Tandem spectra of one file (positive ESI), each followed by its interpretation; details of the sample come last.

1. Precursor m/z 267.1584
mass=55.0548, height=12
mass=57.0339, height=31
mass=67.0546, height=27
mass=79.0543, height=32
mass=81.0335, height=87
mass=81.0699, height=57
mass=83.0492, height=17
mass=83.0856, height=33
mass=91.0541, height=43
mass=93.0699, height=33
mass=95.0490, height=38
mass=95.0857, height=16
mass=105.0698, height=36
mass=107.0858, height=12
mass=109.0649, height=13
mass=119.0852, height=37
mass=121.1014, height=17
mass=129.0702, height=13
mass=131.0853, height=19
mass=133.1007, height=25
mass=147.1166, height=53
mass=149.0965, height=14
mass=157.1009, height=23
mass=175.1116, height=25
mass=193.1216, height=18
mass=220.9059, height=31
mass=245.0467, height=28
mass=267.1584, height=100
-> Ion formula C15H23O4+; adduct and structure open. Confidence 0.90. RT = 5.4 min.
Assigned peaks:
- 267.1584: C15H23O4+ precursor
- 193.1216: C12H17O2+ loss of C3H6O2
- 175.1116: C12H15O+ loss of C3H8O3
- 157.1009: C12H13+
- 149.0965: C10H13O+
- 147.1166: C11H15+
- 133.1007: C10H13+
- 131.0853: C10H11+
- 129.0702: C10H9+
- 121.1014: C9H13+
- 119.0852: C9H11+
- 109.0649: C7H9O+
- 107.0858: C8H11+
- 105.0698: C8H9+
- 95.0857: C7H11+
- 95.0490: C6H7O+
- 93.0699: C7H9+
- 91.0541: C7H7+
- 83.0856: C6H11+
- 83.0492: C5H7O+
- 81.0699: C6H9+
- 81.0335: C5H5O+
- 79.0543: C6H7+
- 67.0546: C5H7+
- 57.0339: C3H5O+
- 55.0548: C4H7+
Structure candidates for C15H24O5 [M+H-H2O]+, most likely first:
- O=C(CCCCCCCc1ccco1)OCC(O)CO (in silico), p=0.13
- CCC=CCC1C(=O)CCC1CC(=O)OCC(O)CO, p=0.06
- none of these, p=0.81

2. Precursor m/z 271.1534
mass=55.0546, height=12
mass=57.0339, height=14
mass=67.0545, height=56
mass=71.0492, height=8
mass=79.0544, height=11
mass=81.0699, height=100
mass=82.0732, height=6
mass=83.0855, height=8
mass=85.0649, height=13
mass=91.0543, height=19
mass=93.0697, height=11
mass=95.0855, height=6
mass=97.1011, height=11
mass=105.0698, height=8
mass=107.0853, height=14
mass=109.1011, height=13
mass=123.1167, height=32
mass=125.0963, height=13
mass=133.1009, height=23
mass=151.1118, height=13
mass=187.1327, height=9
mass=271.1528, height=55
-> Tentative composition C14H23O5+. Confidence 0.74. RT = 5.4 min.
Assigned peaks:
- 271.1528: C14H23O5+ precursor
- 187.1327: C10H19O3+ loss of C4H4O2
- 151.1118: C10H15O+
- 133.1009: C10H13+
- 125.0963: C8H13O+
- 123.1167: C9H15+
- 109.1011: C8H13+
- 107.0853: C8H11+
- 105.0698: C8H9+
- 97.1011: C7H13+
- 95.0855: C7H11+
- 93.0697: C7H9+
- 91.0543: C7H7+
- 85.0649: C5H9O+
- 83.0855: C6H11+
- 81.0699: C6H9+
- 79.0544: C6H7+
- 71.0492: C4H7O+
- 67.0545: C5H7+
- 57.0339: C3H5O+
- 55.0546: C4H7+

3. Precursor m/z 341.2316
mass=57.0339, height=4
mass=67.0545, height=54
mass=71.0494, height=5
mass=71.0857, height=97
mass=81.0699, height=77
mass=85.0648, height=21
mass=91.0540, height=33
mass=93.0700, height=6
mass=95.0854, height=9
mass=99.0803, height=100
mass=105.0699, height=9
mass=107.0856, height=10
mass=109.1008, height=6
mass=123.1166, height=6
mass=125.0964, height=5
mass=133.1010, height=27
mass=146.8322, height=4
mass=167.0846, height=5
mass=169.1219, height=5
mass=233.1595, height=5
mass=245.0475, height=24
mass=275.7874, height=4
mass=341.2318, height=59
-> Ion formula C19H33O5+; adduct and structure open. This ion alone may not settle the call. Confidence 0.97. RT = 5.4 min.
Assigned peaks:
- 341.2318: C19H33O5+ precursor
- 169.1219: C10H17O2+
- 167.0846: C13H11+
- 133.1010: C10H13+
- 125.0964: C8H13O+
- 123.1166: C9H15+
- 109.1008: C8H13+
- 107.0856: C8H11+
- 105.0699: C8H9+
- 99.0803: C6H11O+
- 95.0854: C7H11+
- 93.0700: C7H9+
- 91.0540: C7H7+
- 85.0648: C5H9O+
- 81.0699: C6H9+
- 71.0857: C5H11+
- 71.0494: C4H7O+
- 67.0545: C5H7+
- 57.0339: C3H5O+

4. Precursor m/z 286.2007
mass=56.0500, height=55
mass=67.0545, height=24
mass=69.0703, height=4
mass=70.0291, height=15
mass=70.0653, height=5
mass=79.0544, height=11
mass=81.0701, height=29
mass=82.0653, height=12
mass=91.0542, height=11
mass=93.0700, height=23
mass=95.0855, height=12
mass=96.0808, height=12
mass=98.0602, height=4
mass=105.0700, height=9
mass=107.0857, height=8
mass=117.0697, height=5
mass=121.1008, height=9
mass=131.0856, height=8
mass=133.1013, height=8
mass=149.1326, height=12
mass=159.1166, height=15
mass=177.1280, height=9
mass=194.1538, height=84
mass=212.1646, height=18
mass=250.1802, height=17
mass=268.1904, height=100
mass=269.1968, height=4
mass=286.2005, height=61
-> Ion formula C15H28NO4+; adduct and structure open. Confidence 0.99. RT = 6.0 min.
Assigned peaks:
- 286.2005: C15H28NO4+ precursor
- 268.1904: C15H26NO3+ loss of H2O
- 250.1802: C15H24NO2+ loss of 2 H2O
- 212.1646: C12H22NO2+ loss of C3H6O2
- 194.1538: C12H20NO+ loss of C3H8O3
- 177.1280: C12H17O+
- 159.1166: C12H15+
- 149.1326: C11H17+
- 133.1013: C10H13+
- 131.0856: C10H11+
- 121.1008: C9H13+
- 117.0697: C9H9+
- 107.0857: C8H11+
- 105.0700: C8H9+
- 98.0602: C5H8NO+
- 96.0808: C6H10N+
- 95.0855: C7H11+
- 93.0700: C7H9+
- 91.0542: C7H7+
- 82.0653: C5H8N+
- 81.0701: C6H9+
- 79.0544: C6H7+
- 70.0653: C4H8N+
- 70.0291: C3H4NO+
- 69.0703: C5H9+
- 67.0545: C5H7+
- 56.0500: C3H6N+

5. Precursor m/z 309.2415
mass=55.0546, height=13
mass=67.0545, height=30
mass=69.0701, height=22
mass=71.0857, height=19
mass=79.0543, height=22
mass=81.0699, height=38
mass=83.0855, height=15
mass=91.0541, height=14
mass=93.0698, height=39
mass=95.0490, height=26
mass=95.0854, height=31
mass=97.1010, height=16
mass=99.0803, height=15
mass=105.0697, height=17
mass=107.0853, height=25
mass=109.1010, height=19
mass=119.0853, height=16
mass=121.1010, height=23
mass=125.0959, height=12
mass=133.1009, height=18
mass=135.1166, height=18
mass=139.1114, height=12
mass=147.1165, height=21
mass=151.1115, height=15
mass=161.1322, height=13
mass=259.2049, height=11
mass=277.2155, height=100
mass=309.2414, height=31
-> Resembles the [M+H]+ spectrum of FA 18:3;O (m/z 295.2268); the precursor differs by +CH2. Ion C19H33O3+, neutral C19H32O3. Likely change: one more CH2 (methylated form or homolog). The link is tentative. RT = 6.5 min.
Assigned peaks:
- 309.2414: C19H33O3+ precursor
- 277.2155: C18H29O2+ loss of CH4O
- 259.2049: C18H27O+ loss of CH6O2
- 161.1322: C12H17+
- 151.1115: C10H15O+
- 147.1165: C11H15+
- 139.1114: C9H15O+
- 135.1166: C10H15+
- 133.1009: C10H13+
- 125.0959: C8H13O+
- 121.1010: C9H13+
- 119.0853: C9H11+
- 109.1010: C8H13+
- 107.0853: C8H11+
- 105.0697: C8H9+
- 99.0803: C6H11O+
- 97.1010: C7H13+
- 95.0854: C7H11+
- 95.0490: C6H7O+
- 93.0698: C7H9+
- 91.0541: C7H7+
- 83.0855: C6H11+
- 81.0699: C6H9+
- 79.0543: C6H7+
- 71.0857: C5H11+
- 69.0701: C5H9+
- 67.0545: C5H7+
- 55.0546: C4H7+

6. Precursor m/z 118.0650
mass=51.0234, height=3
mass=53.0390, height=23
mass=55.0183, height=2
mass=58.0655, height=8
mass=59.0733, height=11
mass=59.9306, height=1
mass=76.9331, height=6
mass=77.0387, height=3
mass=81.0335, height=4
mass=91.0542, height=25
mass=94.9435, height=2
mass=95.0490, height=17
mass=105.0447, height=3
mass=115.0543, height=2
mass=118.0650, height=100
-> Ion formula C8H8N+; adduct and structure open. Confidence 0.98. RT = 7.3 min.
Assigned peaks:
- 118.0650: C8H8N+ precursor
- 91.0542: C7H7+ loss of HCN
- 77.0387: C6H5+ loss of C2H3N
- 53.0390: C4H5+ loss of C4H3N
- 51.0234: C4H3+ loss of C4H5N

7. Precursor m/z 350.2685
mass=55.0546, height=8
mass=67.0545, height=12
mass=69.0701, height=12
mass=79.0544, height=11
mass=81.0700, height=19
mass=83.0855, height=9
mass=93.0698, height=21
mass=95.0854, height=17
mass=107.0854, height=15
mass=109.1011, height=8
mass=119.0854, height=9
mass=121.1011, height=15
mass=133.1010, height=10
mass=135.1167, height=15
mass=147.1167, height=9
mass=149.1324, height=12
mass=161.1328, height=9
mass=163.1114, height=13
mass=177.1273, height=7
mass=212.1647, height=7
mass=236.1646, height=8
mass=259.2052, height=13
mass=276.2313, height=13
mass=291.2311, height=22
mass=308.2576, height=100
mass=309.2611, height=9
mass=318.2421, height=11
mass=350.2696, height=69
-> Ion formula C21H36NO3+; adduct and structure open. Confidence 1.00. RT = 7.4 min.
Assigned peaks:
- 350.2696: C21H36NO3+ precursor
- 318.2421: C20H32NO2+ loss of CH4O
- 308.2576: C19H34NO2+ loss of C2H2O
- 291.2311: C19H31O2+ loss of C2H5NO
- 276.2313: C18H30NO+ loss of C3H6O2
- 259.2052: C18H27O+ loss of C3H9NO2
- 236.1646: C14H22NO2+
- 212.1647: C12H22NO2+
- 177.1273: C12H17O+
- 163.1114: C11H15O+
- 161.1328: C12H17+
- 149.1324: C11H17+
- 147.1167: C11H15+
- 135.1167: C10H15+
- 133.1010: C10H13+
- 121.1011: C9H13+
- 119.0854: C9H11+
- 109.1011: C8H13+
- 107.0854: C8H11+
- 95.0854: C7H11+
- 93.0698: C7H9+
- 83.0855: C6H11+
- 81.0700: C6H9+
- 79.0544: C6H7+
- 69.0701: C5H9+
- 67.0545: C5H7+
- 55.0546: C4H7+

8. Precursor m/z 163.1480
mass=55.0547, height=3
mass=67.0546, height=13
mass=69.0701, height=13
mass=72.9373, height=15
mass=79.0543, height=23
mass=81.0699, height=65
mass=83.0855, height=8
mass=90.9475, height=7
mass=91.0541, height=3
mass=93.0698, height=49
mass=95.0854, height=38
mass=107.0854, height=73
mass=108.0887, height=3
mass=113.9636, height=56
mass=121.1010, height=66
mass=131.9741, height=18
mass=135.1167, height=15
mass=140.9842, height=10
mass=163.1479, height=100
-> Ion formula C12H19+; adduct and structure open. Confidence 0.99. RT = 7.8 min.
Assigned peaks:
- 163.1479: C12H19+ precursor
- 135.1167: C10H15+ loss of C2H4
- 121.1010: C9H13+ loss of C3H6
- 107.0854: C8H11+ loss of C4H8
- 95.0854: C7H11+ loss of C5H8
- 93.0698: C7H9+ loss of C5H10
- 91.0541: C7H7+ loss of C5H12
- 83.0855: C6H11+ loss of C6H8
- 81.0699: C6H9+ loss of C6H10
- 79.0543: C6H7+ loss of C6H12
- 69.0701: C5H9+ loss of C7H10
- 67.0546: C5H7+ loss of C7H12
- 55.0547: C4H7+

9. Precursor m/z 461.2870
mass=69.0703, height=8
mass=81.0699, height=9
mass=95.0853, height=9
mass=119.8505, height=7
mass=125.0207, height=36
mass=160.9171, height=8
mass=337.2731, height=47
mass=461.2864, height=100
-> Likely formula C25H42O6 ([M+Na]+, ion C25H42NaO6+). Confidence 0.94. RT = 7.8 min.
Assigned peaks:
- 461.2864: C25H42NaO6+ precursor
- 337.2731: C21H37O3+
- 125.0207: C4H6NaO3+
- 95.0853: C7H11+
- 81.0699: C6H9+
- 69.0703: C5H9+

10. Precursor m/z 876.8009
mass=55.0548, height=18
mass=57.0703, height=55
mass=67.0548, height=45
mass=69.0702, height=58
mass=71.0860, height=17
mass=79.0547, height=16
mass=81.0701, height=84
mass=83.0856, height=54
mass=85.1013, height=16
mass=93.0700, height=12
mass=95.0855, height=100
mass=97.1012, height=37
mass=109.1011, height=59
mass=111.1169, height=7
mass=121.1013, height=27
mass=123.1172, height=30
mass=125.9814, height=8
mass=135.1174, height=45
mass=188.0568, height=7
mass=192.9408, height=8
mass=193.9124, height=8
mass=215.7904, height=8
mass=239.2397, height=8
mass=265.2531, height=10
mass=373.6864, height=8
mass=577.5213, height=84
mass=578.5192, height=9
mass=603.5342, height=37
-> triacylglycerol; TG 52:2; C55H102O6; [M+NH4]+. RT = 9.6 min.
Assigned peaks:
- 603.5342: C39H71O4+
- 265.2531: C18H33O+
- 135.1174: C10H15+
- 125.9814: C4NO4+
- 123.1172: C9H15+
- 121.1013: C9H13+
- 111.1169: C8H15+
- 109.1011: C8H13+
- 97.1012: C7H13+
- 95.0855: C7H11+
- 93.0700: C7H9+
- 85.1013: C6H13+
- 83.0856: C6H11+
- 81.0701: C6H9+
- 79.0547: C6H7+
- 71.0860: C5H11+
- 69.0702: C5H9+
- 67.0548: C5H7+
- 57.0703: C4H9+
- 55.0548: C4H7+

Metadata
Source: Mus musculus
Acquired on: Q Exactive
Study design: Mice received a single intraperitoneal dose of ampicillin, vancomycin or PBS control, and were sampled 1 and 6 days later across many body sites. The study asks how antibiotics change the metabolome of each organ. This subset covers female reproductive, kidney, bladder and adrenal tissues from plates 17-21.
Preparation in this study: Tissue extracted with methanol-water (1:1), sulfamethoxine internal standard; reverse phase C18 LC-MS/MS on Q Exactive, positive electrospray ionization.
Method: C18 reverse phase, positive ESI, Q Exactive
Sex: female
Material: adrenal gland
Extract: methanol-water (1:1)
Dataset: ABX 3D Mouse Plates 17-21
